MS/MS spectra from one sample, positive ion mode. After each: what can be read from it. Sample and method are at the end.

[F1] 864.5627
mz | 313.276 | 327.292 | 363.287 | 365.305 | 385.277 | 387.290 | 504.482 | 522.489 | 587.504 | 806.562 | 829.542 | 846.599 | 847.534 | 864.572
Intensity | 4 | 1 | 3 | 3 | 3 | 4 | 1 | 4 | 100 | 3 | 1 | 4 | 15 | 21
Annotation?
Level 3: PI 35:3 | C44H79O13P | [M+NH4]+. RT 5.4 min.
Peak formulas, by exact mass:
  522.489: C33H64NO3+
  587.504: C38H67O4+
  847.534: C44H80O13P+

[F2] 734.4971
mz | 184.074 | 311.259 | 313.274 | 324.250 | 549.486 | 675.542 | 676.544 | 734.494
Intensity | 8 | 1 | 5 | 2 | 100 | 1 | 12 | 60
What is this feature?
Level 3: PS 32:1 | C38H72NO10P | [M+H]+. Sum composition; the individual chains are not resolved. RT 5.2 min.
Peak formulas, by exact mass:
  313.274: C19H37O3+
  549.486: C35H65O4+
  734.494: C38H73NO10P+ precursor

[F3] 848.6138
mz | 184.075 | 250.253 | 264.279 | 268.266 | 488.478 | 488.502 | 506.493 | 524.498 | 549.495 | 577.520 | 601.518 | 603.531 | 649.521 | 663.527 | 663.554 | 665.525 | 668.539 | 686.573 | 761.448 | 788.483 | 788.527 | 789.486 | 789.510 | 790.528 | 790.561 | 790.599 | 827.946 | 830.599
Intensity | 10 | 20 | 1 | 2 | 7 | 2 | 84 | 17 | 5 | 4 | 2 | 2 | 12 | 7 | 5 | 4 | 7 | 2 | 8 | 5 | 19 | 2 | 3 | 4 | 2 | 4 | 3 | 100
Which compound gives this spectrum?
C45H86NO13+; most likely C45H85NO13 as [M+H]+. No structure assigned. Class: Sphingolipids. RT 5.6 min.
Peak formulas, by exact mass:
  250.253: C17H32N+
  506.493: C33H64NO2+
  577.520: C37H69O4+
  663.554: C41H75O6+
  788.527: C42H76O13+•
  830.599: C45H84NO12+

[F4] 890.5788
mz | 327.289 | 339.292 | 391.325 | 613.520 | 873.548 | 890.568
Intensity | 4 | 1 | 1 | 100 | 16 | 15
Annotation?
Fragments are those of a phosphatidylinositol. Mass fits PI 37:4, C46H81O13P, as [M+NH4]+. Sum composition; the individual chains are not resolved. RT 5.5 min.
Peak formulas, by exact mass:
  613.520: C40H69O4+
  873.548: C46H82O13P+
  890.568: C46H85NO13P+ precursor

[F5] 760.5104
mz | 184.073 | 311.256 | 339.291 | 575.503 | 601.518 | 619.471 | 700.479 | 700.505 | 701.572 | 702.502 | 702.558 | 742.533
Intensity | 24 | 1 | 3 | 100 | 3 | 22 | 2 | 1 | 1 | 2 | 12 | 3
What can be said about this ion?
Fragments are those of a phosphatidylserine. Mass fits PS 34:2, C40H74NO10P, as [M+H]+. Sum composition; the individual chains are not resolved. RT 5.4 min.
Peak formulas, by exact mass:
  575.503: C37H67O4+
  619.471: C34H68O7P+

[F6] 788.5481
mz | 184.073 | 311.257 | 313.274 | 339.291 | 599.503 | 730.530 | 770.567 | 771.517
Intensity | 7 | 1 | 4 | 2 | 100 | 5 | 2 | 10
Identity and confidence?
Level 3: PG 36:4 | C42H75O10P | [M+NH4]+. RT 5.4 min.
Peak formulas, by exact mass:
  599.503: C39H67O4+
  771.517: C42H76O10P+

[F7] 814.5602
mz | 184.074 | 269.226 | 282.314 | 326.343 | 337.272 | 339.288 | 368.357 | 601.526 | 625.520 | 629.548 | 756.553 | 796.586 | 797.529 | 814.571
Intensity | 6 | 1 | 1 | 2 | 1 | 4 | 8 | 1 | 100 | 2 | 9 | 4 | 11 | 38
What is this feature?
phosphatidylglycerol (or its isomer BMP); PG 38:5; C44H77O10P; [M+NH4]+. Sum composition; the individual chains are not resolved. RT 5.6 min.
Peak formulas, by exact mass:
  756.553: C42H79NO8P+
  814.571: C44H81NO10P+ precursor

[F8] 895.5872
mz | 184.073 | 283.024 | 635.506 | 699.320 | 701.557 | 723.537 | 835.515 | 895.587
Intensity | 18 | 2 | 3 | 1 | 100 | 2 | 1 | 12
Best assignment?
Unknown. RT 5.4 min.

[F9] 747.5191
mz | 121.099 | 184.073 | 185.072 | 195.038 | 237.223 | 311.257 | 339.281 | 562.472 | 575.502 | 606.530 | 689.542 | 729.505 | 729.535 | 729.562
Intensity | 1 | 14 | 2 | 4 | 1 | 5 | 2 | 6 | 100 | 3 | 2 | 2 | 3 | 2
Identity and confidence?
C40H76O10P+; most likely C40H75O10P as [M+H]+. No structure assigned. RT 5.4 min.
Peak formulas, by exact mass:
  184.073: C9H12O4+•
  311.257: C19H35O3+
  575.502: C37H67O4+

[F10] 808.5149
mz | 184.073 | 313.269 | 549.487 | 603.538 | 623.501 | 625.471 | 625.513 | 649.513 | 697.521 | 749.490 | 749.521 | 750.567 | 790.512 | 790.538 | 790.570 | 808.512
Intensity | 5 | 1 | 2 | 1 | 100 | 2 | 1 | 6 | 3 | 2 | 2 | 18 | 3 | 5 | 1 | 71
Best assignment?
Fragments are those of a phosphatidylserine. Mass fits PS 38:6, C44H74NO10P, as [M+H]+. RT 5.2 min.

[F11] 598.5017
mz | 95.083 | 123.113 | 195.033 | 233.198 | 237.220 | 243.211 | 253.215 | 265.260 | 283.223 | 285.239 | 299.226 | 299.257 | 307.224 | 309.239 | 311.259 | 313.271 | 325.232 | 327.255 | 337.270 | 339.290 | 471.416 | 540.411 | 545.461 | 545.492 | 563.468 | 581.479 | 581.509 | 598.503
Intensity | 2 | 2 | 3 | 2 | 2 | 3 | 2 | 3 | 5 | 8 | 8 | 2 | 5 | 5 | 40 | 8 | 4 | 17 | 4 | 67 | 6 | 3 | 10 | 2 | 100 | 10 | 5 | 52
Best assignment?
C35H68NO6+; most likely C35H64O6 as [M+NH4]+. No structure assigned. RT 5.6 min.
Peak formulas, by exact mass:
  311.259: C19H35O3+
  327.255: C19H35O4+
  339.290: C21H39O3+
  545.461: C35H61O4+
  563.468: C35H63O5+
  581.479: C35H65O6+
  598.503: C35H68NO6+ precursor

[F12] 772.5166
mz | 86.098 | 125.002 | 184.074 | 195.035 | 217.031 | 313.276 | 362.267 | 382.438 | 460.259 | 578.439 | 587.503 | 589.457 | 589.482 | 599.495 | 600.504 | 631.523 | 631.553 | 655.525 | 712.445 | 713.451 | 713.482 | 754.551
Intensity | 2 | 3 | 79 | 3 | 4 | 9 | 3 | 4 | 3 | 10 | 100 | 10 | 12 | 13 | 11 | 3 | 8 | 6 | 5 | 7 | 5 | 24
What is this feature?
Lipid: PS 35:3 (C41H74NO10P, [M+H]+). RT 5.5 min.
Peak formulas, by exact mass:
  313.276: C19H37O3+
  587.503: C38H67O4+
  589.482: C37H65O5+
  713.482: C39H70O9P+

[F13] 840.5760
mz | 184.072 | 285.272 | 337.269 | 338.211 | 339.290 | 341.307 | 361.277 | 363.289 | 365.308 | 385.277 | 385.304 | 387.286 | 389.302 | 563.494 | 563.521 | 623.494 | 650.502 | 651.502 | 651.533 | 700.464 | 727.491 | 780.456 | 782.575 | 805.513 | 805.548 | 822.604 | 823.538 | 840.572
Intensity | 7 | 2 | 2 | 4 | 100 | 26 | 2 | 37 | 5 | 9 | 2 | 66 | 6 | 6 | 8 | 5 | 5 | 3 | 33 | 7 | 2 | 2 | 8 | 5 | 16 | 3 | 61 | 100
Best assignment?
Composition C46H83NO10P+; not identified further. RT 5.5 min.
Peak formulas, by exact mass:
  339.290: C21H39O3+
  341.307: C21H41O3+
  363.289: C23H39O3+
  650.502: C38H68NO7+
  840.572: C46H83NO10P+ precursor

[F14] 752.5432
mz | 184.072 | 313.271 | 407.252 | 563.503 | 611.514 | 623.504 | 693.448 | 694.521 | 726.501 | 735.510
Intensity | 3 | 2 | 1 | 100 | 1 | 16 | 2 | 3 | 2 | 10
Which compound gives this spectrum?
Fragments are those of a phosphatidylglycerol (or its isomer BMP). Mass fits PG 33:1, C39H75O10P, as [M+NH4]+. RT 5.6 min.
Peak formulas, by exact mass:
  563.503: C36H67O4+
  623.504: C34H72O7P+

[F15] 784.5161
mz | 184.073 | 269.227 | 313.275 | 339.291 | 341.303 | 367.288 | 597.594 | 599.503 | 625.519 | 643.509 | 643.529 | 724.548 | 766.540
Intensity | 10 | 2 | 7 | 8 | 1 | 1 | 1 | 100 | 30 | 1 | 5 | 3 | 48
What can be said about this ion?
PS 36:4, C42H74NO10P, [M+H]+; phosphatidylserine by its class-specific fragments. Only the total of carbons and double bonds is known. RT 5.4 min.
Peak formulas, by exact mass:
  313.275: C19H37O3+
  339.291: C21H39O3+
  599.503: C39H67O4+
  625.519: C41H69O4+
  643.529: C41H71O5+

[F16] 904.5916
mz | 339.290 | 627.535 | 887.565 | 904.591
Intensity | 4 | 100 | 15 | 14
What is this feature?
C47H87NO13P+; most likely C47H83O13P as [M+NH4]+. No structure assigned. RT 5.7 min.
Peak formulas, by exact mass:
  339.290: C21H39O3+
  627.535: C41H71O4+
  887.565: C47H84O13P+
  904.591: C47H87NO13P+ precursor

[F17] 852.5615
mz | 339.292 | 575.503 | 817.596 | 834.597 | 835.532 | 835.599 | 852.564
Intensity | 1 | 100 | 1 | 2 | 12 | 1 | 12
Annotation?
[M+NH4]+ of PI 34:2, C43H79O13P (rule-based lipid annotation). RT 5.2 min.
Peak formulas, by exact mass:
  575.503: C37H67O4+
  835.532: C43H80O13P+
  852.564: C43H83NO13P+ precursor

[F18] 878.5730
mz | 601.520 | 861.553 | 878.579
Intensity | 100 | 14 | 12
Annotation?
C45H85NO13P+; most likely C45H81O13P as [M+NH4]+. No structure assigned. Class: Glycerophospholipids. RT 5.5 min.
Peak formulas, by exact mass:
  601.520: C39H69O4+
  861.553: C45H82O13P+
  878.579: C45H85NO13P+ precursor

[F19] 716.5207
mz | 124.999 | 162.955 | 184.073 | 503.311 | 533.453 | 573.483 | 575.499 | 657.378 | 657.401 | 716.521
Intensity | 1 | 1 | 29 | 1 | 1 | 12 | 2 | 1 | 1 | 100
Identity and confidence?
Composition C39H75NO8P+; not identified further. Class: Glycerophospholipids. RT 5.3 min.
Peak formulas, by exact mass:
  184.073: C5H15NO4P+
  716.521: C39H75NO8P+ precursor

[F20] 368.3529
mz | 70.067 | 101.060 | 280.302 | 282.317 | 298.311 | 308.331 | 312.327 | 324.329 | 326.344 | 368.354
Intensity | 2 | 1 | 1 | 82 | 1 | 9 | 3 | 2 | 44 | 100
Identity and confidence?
Composition C23H46NO2+; not identified further. RT 5.6 min.
Peak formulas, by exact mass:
  282.317: C19H40N+
  308.331: C21H42N+
  326.344: C21H44NO+
  368.354: C23H46NO2+ precursor

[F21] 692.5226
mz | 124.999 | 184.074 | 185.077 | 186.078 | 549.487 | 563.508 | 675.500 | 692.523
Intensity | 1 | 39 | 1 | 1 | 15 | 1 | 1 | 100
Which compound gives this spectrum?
Level 3: PC 29:0 | C37H74NO8P | [M+H]+. Sum composition; the individual chains are not resolved. RT 5.6 min.
Peak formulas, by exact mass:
  184.074: C5H15NO4P+
  549.487: C35H65O4+
  692.523: C37H75NO8P+ precursor

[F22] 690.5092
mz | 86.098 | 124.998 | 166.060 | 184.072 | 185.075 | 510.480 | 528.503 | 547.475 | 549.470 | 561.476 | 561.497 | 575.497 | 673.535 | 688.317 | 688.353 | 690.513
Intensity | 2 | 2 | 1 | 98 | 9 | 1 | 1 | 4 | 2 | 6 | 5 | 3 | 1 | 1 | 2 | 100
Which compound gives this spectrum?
PC 29:1, C37H72NO8P, [M+H]+; phosphatidylcholine by its class-specific fragments. RT 5.5 min.
Peak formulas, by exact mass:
  184.072: C9H12O4+•
  547.475: C35H63O4+
  690.513: C37H73NO8P+ precursor

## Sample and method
Organism: Homo sapiens
Method: positive mode QTOF
Material: cultured liver cells
Strain: Huh-7
Project: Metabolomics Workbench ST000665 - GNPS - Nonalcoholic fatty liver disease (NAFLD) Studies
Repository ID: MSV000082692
